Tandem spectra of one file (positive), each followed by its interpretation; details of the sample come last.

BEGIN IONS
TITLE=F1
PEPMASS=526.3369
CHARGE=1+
81.0708 4
95.0863 4
105.0705 4
117.0550 5 C5H9O3+
135.0809 3
135.1173 4
149.1330 4
161.1328 3
185.1327 3
195.1383 3
211.1121 3
213.1279 4
215.1799 5 C16H23+
221.1536 6 C14H21O2+
227.0839 4
247.1692 4 C16H23O2+
261.1846 4
275.2014 4
311.2737 3
318.1508 3
321.2585 5
339.2683 10
340.2734 3
357.2789 100 C24H37O2+
358.2821 27
385.2733 6
412.2845 3
413.3018 3
END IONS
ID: Ion C28H48NO8+; neutral C28H44O8, RDBE 7; structure open. Elutes at 11.4 min.

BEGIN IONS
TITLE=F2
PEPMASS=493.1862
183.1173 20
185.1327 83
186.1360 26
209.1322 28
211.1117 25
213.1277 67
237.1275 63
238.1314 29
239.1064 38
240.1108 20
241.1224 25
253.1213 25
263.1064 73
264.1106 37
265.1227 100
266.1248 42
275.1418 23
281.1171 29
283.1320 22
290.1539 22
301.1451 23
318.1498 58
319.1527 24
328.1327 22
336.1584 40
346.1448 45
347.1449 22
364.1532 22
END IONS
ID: No confident match or formula. Elutes at 11.4 min.

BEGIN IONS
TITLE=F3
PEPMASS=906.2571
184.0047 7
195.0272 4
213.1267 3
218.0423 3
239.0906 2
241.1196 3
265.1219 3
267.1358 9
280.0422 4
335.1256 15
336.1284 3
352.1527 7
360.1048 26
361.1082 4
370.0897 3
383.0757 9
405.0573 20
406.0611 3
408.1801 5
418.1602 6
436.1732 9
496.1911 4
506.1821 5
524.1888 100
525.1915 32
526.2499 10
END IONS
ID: No confident match or formula. Elutes at 11.5 min.

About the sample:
Source: Fusarium fujikuroi
MS platform: Q Exactive
Material: culture extract
Medium: low-nitrogen ICI medium (6 mM NH4NO3)
Treatment: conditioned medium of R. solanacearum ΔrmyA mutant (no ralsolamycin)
Study: Fusarium
